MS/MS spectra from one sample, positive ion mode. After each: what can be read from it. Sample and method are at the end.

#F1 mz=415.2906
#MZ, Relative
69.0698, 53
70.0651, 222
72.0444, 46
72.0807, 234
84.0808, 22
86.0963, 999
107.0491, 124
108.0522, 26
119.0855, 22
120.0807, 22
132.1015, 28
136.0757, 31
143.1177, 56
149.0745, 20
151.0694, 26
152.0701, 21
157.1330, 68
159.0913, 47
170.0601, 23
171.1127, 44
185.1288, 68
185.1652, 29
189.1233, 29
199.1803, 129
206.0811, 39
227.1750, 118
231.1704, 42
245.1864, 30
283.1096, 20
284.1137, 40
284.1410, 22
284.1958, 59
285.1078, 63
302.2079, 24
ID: Likely formula C20H38N4O5 ([M+H]+, ion C20H39N4O5+). Observed at 266 s.
Annotated peaks: 284.1958: C14H26N3O3+; 231.1704: C11H23N2O3+; 227.1750: C12H23N2O2+; 199.1803: C11H23N2O+; 185.1288: C9H17N2O2+; 171.1127: C8H15N2O2+; 159.0913: C10H11N2+; 157.1330: C8H17N2O+; 143.1177: C7H15N2O+; 107.0491: C7H7O+; 86.0963: C5H12N+; 72.0807: C4H10N+; 72.0444: C3H6NO+; 70.0651: C4H8N+; 69.0698: C5H9+

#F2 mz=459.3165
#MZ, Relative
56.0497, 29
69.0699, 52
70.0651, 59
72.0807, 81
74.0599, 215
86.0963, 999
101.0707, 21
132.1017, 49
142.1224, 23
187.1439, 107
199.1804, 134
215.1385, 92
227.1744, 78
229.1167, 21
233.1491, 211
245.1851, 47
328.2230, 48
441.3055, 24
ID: Likely formula C22H42N4O6 ([M+H]+, ion C22H43N4O6+). Observed at 266 s.
Annotated peaks: 328.2230: C16H30N3O4+; 245.1851: C12H25N2O3+; 233.1491: C10H21N2O4+; 227.1744: C12H23N2O2+; 215.1385: C10H19N2O3+; 199.1804: C11H23N2O+; 187.1439: C9H19N2O2+; 132.1017: C6H14NO2+; 86.0963: C5H12N+; 74.0599: C3H8NO+; 72.0807: C4H10N+; 70.0651: C4H8N+; 69.0699: C5H9+

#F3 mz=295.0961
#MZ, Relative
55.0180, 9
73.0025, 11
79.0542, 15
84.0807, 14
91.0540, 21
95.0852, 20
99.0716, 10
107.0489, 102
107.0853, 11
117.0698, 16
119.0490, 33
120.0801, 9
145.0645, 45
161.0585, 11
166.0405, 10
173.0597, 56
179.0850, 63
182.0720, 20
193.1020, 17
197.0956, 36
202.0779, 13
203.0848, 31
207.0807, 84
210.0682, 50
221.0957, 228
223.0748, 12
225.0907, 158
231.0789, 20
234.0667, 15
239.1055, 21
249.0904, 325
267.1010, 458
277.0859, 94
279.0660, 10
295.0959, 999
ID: The ion is C18H15O4+. Observed at 267 s.
Annotated peaks: 295.0959: C18H15O4+ (precursor); 277.0859: C18H13O3+ loss of H2O; 267.1010: C17H15O3+ loss of CO; 249.0904: C17H13O2+ loss of CH2O2; 239.1055: C16H15O2+ loss of C2O2; 225.0907: C15H13O2+ loss of C3H2O2; 221.0957: C16H13O+ loss of C2H2O3; 210.0682: C14H10O2+•; 207.0807: C15H11O+ loss of C3H4O3; 203.0848: C16H11+ loss of C2H4O4; 197.0956: C14H13O+ loss of C4H2O3; 179.0850: C14H11+; 173.0597: C11H9O2+; 145.0645: C10H9O+; 119.0490: C8H7O+; 107.0489: C7H7O+; 91.0540: C7H7+

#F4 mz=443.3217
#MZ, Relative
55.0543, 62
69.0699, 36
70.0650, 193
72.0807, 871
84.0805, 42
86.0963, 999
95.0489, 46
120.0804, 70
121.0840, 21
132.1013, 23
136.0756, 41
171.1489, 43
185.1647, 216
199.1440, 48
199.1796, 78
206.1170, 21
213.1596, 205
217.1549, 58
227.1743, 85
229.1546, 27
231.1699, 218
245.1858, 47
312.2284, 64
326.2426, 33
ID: Likely formula C22H42N4O5 ([M+H]+, ion C22H43N4O5+). Class: Polypeptides. Observed at 267 s.
Annotated peaks: 312.2284: C16H30N3O3+; 245.1858: C12H25N2O3+; 231.1699: C11H23N2O3+; 227.1743: C12H23N2O2+; 217.1549: C10H21N2O3+; 213.1596: C11H21N2O2+; 199.1796: C11H23N2O+; 199.1440: C10H19N2O2+; 185.1647: C10H21N2O+; 171.1489: C9H19N2O+; 136.0756: C8H10NO+; 120.0804: C8H10N+; 95.0489: C6H7O+; 86.0963: C5H12N+; 84.0805: C5H10N+; 72.0807: C4H10N+; 70.0650: C4H8N+; 55.0543: C4H7+

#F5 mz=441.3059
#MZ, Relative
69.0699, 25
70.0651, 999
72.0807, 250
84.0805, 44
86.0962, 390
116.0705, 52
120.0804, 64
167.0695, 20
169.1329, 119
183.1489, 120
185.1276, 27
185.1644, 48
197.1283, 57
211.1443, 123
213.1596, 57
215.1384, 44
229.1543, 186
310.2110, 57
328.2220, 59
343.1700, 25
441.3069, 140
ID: Likely formula C22H40N4O5 ([M+H]+, ion C22H41N4O5+). Observed at 268 s.
Annotated peaks: 441.3069: C22H41N4O5+ (precursor); 328.2220: C16H30N3O4+; 310.2110: C16H28N3O3+; 229.1543: C11H21N2O3+; 215.1384: C10H19N2O3+; 213.1596: C11H21N2O2+; 211.1443: C11H19N2O2+; 197.1283: C10H17N2O2+; 185.1644: C10H21N2O+; 183.1489: C10H19N2O+; 169.1329: C9H17N2O+; 120.0804: C8H10N+; 116.0705: C5H10NO2+; 86.0962: C5H12N+; 84.0805: C5H10N+; 72.0807: C4H10N+; 70.0651: C4H8N+

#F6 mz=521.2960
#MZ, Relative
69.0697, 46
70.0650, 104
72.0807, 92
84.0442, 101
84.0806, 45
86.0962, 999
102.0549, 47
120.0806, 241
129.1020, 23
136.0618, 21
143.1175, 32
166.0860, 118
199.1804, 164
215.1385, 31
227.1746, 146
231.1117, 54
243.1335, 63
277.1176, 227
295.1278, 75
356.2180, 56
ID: Likely formula C26H40N4O7 ([M+H]+, ion C26H41N4O7+). Observed at 268 s.
Chance of each structure for C26H40N4O7 [M+H]+: CCC(C)C(N)C(=O)NC(C(=O)NC(CCC(=O)O)C(=O)NC(Cc1ccccc1)C(=O)O)C(C)CC (in silico) (11%); CCC(C)C(N)C(=O)NC(CC(C)C)C(=O)NC(CCC(=O)O)C(=O)NC(Cc1ccccc1)C(=O)O (in silico) (4%); CCC(C)C(NC(=O)C(N)CC(C)C)C(=O)NC(CCC(=O)O)C(=O)NC(Cc1ccccc1)C(=O)O (in silico) (4%); not listed (81%)
Annotated peaks: 356.2180: C17H30N3O5+; 295.1278: C14H19N2O5+; 277.1176: C14H17N2O4+; 243.1335: C11H19N2O4+; 231.1117: C13H15N2O2+; 227.1746: C12H23N2O2+; 199.1804: C11H23N2O+; 166.0860: C9H12NO2+; 120.0806: C8H10N+; 102.0549: C4H8NO2+; 86.0962: C5H12N+; 84.0806: C5H10N+; 84.0442: C4H6NO+; 72.0807: C4H10N+; 70.0650: C4H8N+; 69.0697: C5H9+

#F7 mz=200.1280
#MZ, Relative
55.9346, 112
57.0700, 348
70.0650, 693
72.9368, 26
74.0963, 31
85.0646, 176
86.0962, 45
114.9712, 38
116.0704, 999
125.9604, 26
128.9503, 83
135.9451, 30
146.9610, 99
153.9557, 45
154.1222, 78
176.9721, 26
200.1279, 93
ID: Likely formula C10H17NO3 ([M+H]+, ion C10H18NO3+). Observed at 269 s.
Chance of each structure for C10H17NO3 [M+H]+: 1-(3-methylbutanoyl)pyrrolidine-2-carboxylic acid, CC(C)CC(=O)N1CCCC1C(=O)O (23%); 1-(2-methylbutanoyl)pyrrolidine-2-carboxylic acid, CCC(C)C(=O)N1CCCC1C(=O)O (5%); 1-pentanoylpyrrolidine-2-carboxylic acid, CCCCC(=O)N1CCCC1C(=O)O (in silico) (3%); not listed (69%)
Annotated peaks: 200.1279: C10H18NO3+ (precursor); 154.1222: C9H16NO+ loss of CH2O2; 116.0704: C5H10NO2+ loss of C5H8O; 86.0962: C5H12N+; 85.0646: C5H9O+; 70.0650: C4H8N+; 57.0700: C4H9+

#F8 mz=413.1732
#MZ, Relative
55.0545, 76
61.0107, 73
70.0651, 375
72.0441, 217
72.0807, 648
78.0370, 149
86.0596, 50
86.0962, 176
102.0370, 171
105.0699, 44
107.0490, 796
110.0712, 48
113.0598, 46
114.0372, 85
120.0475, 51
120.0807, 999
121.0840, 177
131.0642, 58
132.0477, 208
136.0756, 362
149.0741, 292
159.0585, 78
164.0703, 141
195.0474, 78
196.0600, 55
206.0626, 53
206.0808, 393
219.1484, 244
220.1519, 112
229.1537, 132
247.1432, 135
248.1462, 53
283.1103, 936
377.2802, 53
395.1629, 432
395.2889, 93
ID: Likely formula C19H28N2O6S ([M+H]+, ion C19H29N2O6S+). Observed at 269 s.
Chance of each structure for C19H28N2O6S [M+H]+: CC(C)(CO)C(O)C(=O)NCCC(=O)NCCSC(=O)Cc1ccc(O)cc1 (in silico) (23%); not listed (77%)
Annotated peaks: 395.1629: C19H27N2O5S+ loss of H2O; 283.1103: C13H19N2O3S+; 247.1432: C14H19N2O2+; 229.1537: C11H21N2O3+; 219.1484: C13H19N2O+; 206.0808: C11H12NO3+; 206.0626: C11H12NOS+; 196.0600: C9H10NO4+; 195.0474: C10H11O2S+; 164.0703: C9H10NO2+; 159.0585: C6H11N2OS+; 149.0741: C5H13N2OS+; 136.0756: C8H10NO+; 132.0477: C5H10NOS+; 131.0642: C5H11N2S+; 120.0807: C8H10N+; 120.0475: C4H10NOS+; 114.0372: C5H8NS+; 113.0598: C6H9O2+; 107.0490: C7H7O+; 105.0699: C8H9+; 102.0370: C4H8NS+; 86.0962: C5H12N+; 86.0596: C4H8NO+; 78.0370: C2H8NS+; 72.0807: C4H10N+; 72.0441: C3H6NO+; 70.0651: C4H8N+; 61.0107: C2H5S+; 55.0545: C4H7+

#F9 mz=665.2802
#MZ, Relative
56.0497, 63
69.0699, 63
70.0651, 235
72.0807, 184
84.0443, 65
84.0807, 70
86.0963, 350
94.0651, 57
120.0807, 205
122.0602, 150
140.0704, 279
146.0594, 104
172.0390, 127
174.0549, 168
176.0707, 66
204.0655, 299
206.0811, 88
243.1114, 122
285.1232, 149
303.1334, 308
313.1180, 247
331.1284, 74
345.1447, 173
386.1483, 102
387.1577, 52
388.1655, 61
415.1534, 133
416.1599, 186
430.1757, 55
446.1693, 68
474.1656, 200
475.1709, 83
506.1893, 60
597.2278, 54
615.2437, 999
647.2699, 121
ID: Likely formula C34H40N4O10 ([M+H]+, ion C34H41N4O10+). Observed at 270 s.
Annotated peaks: 647.2699: C34H39N4O9+ loss of H2O; 615.2437: C33H35N4O8+ loss of CH6O2; 474.1656: C26H24N3O6+; 446.1693: C25H24N3O5+; 430.1757: C25H24N3O4+; 416.1599: C24H22N3O4+; 415.1534: C26H23O5+; 388.1655: C23H22N3O3+; 387.1577: C25H23O4+; 386.1483: C23H20N3O3+; 345.1447: C18H21N2O5+; 331.1284: C17H19N2O5+; 313.1180: C17H17N2O4+; 303.1334: C16H19N2O4+; 285.1232: C16H17N2O3+; 206.0811: C11H12NO3+; 204.0655: C11H10NO3+; 176.0707: C10H10NO2+; 174.0549: C10H8NO2+; 172.0390: C10H6NO2+; 146.0594: C9H8NO+; 140.0704: C7H10NO2+; 122.0602: C7H8NO+; 120.0807: C8H10N+; 94.0651: C6H8N+; 86.0963: C5H12N+; 84.0807: C5H10N+; 84.0443: C4H6NO+; 72.0807: C4H10N+; 70.0651: C4H8N+; 69.0699: C5H9+; 56.0497: C3H6N+

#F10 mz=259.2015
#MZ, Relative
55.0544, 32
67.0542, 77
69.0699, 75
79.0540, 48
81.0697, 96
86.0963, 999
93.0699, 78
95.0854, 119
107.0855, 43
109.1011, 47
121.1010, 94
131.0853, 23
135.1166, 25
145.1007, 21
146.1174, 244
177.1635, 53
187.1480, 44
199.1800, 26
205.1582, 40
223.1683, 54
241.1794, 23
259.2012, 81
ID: Likely formula C13H26N2O3 ([M+H]+, ion C13H27N2O3+). Class: Carboxylic acids and derivatives. Observed at 271 s.
Annotated peaks: 259.2012: C13H27N2O3+ (precursor); 146.1174: C7H16NO2+; 121.1010: C9H13+; 109.1011: C8H13+; 107.0855: C8H11+; 95.0854: C7H11+; 93.0699: C7H9+; 86.0963: C5H12N+; 81.0697: C6H9+; 79.0540: C6H7+; 69.0699: C5H9+; 67.0542: C5H7+

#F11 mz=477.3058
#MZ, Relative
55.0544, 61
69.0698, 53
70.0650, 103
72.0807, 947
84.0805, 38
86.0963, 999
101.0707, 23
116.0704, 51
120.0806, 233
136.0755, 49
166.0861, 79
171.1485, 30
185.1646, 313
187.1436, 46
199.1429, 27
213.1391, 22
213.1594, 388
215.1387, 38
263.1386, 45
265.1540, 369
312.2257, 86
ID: Likely formula C25H40N4O5 ([M+H]+, ion C25H41N4O5+). Class: Polypeptides. Observed at 271 s.
Chance of each structure for C25H40N4O5 [M+H]+: CCC(C)C(N)C(=O)NC(C(=O)NC(C(=O)NC(Cc1ccccc1)C(=O)O)C(C)C)C(C)C (in silico) (19%); CC(C)CC(N)C(=O)NC(C(=O)NC(C(=O)NC(Cc1ccccc1)C(=O)O)C(C)C)C(C)C (in silico) (3%); not listed (78%)
Annotated peaks: 265.1540: C14H21N2O3+; 263.1386: C14H19N2O3+; 213.1594: C11H21N2O2+; 187.1436: C9H19N2O2+; 185.1646: C10H21N2O+; 166.0861: C9H12NO2+; 136.0755: C8H10NO+; 120.0806: C8H10N+; 116.0704: C5H10NO2+; 86.0963: C5H12N+; 72.0807: C4H10N+; 70.0650: C4H8N+; 69.0698: C5H9+; 55.0544: C4H7+

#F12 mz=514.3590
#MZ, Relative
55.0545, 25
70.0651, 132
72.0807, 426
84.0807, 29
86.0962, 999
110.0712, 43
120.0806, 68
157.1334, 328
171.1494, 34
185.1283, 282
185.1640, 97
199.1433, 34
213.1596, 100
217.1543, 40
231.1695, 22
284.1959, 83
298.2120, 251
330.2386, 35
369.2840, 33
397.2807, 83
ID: Likely formula C25H47N5O6 ([M+H]+, ion C25H48N5O6+). Observed at 272 s.
Annotated peaks: 397.2807: C20H37N4O4+; 298.2120: C15H28N3O3+; 284.1959: C14H26N3O3+; 217.1543: C10H21N2O3+; 213.1596: C11H21N2O2+; 185.1640: C10H21N2O+; 185.1283: C9H17N2O2+; 157.1334: C8H17N2O+; 120.0806: C8H10N+; 110.0712: C5H8N3+; 86.0962: C5H12N+; 72.0807: C4H10N+; 70.0651: C4H8N+

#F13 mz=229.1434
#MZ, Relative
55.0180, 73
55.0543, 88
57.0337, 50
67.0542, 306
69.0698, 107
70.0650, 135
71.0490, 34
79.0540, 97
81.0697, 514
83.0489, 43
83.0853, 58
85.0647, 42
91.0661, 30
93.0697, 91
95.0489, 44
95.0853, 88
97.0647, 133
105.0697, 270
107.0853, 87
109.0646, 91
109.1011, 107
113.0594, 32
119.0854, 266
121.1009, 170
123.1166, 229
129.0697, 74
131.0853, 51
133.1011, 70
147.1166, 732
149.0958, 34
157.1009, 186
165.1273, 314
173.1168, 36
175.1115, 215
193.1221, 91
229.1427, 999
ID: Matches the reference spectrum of FA 12:2;O2: C12H20O4, ion [M+H]+. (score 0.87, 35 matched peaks). Observed at 273 s.
Annotated peaks: 229.1427: C12H21O4+ (precursor); 193.1221: C12H17O2+ loss of 2 H2O; 175.1115: C12H15O+ loss of 3 H2O; 165.1273: C11H17O+ loss of CH2O2 + H2O; 157.1009: C12H13+ loss of H8O4; 147.1166: C11H15+ loss of CH6O4; 133.1011: C10H13+ loss of C2H8O4; 131.0853: C10H11+ loss of C2H10O4; 129.0697: C10H9+; 123.1166: C9H15+; 121.1009: C9H13+; 119.0854: C9H11+; 113.0594: C6H9O2+; 109.1011: C8H13+; 109.0646: C7H9O+; 107.0853: C8H11+; 105.0697: C8H9+; 97.0647: C6H9O+; 95.0853: C7H11+; 95.0489: C6H7O+; 93.0697: C7H9+; 85.0647: C5H9O+; 83.0853: C6H11+; 83.0489: C5H7O+; 81.0697: C6H9+; 79.0540: C6H7+; 71.0490: C4H7O+; 69.0698: C5H9+; 67.0542: C5H7+; 57.0337: C3H5O+; 55.0543: C4H7+; 55.0180: C3H3O+

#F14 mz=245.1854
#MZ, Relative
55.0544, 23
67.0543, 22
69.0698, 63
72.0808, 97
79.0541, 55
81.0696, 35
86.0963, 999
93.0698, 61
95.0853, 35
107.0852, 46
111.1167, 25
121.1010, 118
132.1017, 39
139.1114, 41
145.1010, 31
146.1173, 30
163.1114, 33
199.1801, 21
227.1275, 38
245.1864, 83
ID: The ion is C12H25N2O3+. Observed at 274 s.
Annotated peaks: 245.1864: C12H25N2O3+ (precursor); 139.1114: C9H15O+; 121.1010: C9H13+; 107.0852: C8H11+; 93.0698: C7H9+; 86.0963: C5H12N+; 79.0541: C6H7+; 72.0808: C4H10N+; 69.0698: C5H9+

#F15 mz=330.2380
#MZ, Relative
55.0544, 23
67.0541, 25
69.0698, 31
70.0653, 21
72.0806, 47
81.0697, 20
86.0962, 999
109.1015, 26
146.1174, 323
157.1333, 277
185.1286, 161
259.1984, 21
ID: Likely formula C16H31N3O4 ([M+H]+, ion C16H32N3O4+). Observed at 276 s.
Annotated peaks: 185.1286: C9H17N2O2+; 157.1333: C8H17N2O+; 146.1174: C7H16NO2+; 86.0962: C5H12N+; 72.0806: C4H10N+

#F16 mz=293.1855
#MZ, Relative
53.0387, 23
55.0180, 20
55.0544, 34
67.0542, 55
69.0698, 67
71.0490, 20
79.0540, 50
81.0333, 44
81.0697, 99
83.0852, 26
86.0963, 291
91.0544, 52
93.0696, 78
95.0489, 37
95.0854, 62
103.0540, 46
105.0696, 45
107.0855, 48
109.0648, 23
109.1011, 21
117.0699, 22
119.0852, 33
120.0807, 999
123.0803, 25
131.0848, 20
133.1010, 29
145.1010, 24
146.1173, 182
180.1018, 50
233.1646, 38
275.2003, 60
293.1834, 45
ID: Likely formula C16H24N2O3 ([M+H]+, ion C16H25N2O3+). Observed at 277 s.
Chance of each structure for C16H24N2O3 [M+H]+: COC(=O)C(CC(C)C)NC(=O)C(N)Cc1ccccc1 (20%); not listed (80%)
Annotated peaks: 293.1834: C16H25N2O3+ (precursor); 180.1018: C10H14NO2+; 146.1173: C7H16NO2+; 120.0807: C8H10N+; 107.0855: C8H11+; 105.0696: C8H9+; 103.0540: C8H7+; 95.0854: C7H11+; 93.0696: C7H9+; 91.0544: C7H7+; 86.0963: C5H12N+; 81.0697: C6H9+; 81.0333: C5H5O+; 79.0540: C6H7+; 69.0698: C5H9+; 67.0542: C5H7+

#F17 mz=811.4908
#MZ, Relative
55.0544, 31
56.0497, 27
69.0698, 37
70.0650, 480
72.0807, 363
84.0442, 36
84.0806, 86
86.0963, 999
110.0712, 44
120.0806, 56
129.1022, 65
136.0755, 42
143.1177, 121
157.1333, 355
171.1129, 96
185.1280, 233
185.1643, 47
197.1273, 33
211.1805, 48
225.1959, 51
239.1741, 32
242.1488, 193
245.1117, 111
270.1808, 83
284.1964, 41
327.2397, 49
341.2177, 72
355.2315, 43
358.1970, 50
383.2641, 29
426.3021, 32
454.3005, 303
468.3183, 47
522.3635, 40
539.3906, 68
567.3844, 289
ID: Likely formula C38H66N8O11 ([M+H]+, ion C38H67N8O11+). Observed at 277 s.
Annotated peaks: 468.3183: C23H42N5O5+; 355.2315: C16H35O8+; 284.1964: C14H26N3O3+; 270.1808: C13H24N3O3+; 245.1117: C8H15N5O4+•; 242.1488: C11H20N3O3+; 225.1959: C13H25N2O+; 211.1805: C12H23N2O+; 185.1643: C10H21N2O+; 185.1280: C9H17N2O2+; 171.1129: C8H15N2O2+; 157.1333: C8H17N2O+; 143.1177: C7H15N2O+; 136.0755: C8H10NO+; 129.1022: C6H13N2O+; 120.0806: C8H10N+; 110.0712: C5H8N3+; 86.0963: C5H12N+; 84.0806: C5H10N+; 72.0807: C4H10N+; 70.0650: C4H8N+

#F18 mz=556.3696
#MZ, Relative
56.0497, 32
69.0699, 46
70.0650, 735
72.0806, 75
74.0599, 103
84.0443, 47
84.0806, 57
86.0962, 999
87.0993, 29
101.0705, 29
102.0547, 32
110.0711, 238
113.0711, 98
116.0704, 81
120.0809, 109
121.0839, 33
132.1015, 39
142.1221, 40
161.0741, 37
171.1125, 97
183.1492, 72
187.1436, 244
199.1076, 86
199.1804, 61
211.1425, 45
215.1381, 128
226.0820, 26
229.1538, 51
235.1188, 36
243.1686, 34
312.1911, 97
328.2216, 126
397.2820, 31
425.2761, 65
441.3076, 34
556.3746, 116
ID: Likely formula C27H49N5O7 ([M+H]+, ion C27H50N5O7+). Observed at 277 s.
Annotated peaks: 556.3746: C27H50N5O7+ (precursor); 425.2761: C21H37N4O5+; 328.2216: C16H30N3O4+; 312.1911: C15H26N3O4+; 229.1538: C11H21N2O3+; 215.1381: C10H19N2O3+; 199.1804: C11H23N2O+; 199.1076: C9H15N2O3+; 187.1436: C9H19N2O2+; 183.1492: C10H19N2O+; 171.1125: C8H15N2O2+; 142.1221: C8H16NO+; 120.0809: C8H10N+; 116.0704: C5H10NO2+; 113.0711: C5H9N2O+; 110.0711: C5H8N3+; 86.0962: C5H12N+; 84.0806: C5H10N+; 84.0443: C4H6NO+; 74.0599: C3H8NO+; 72.0806: C4H10N+; 70.0650: C4H8N+; 69.0699: C5H9+

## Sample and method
Species: Mus musculus
Acquired on: Q Exactive
Study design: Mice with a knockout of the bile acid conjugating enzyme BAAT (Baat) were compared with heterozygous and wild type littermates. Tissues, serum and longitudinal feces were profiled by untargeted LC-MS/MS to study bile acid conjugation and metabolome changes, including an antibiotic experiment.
Material: feces
Extract: 70% methanol
Genotype: wild type
Dataset: BAAT knockout mouse metabolome
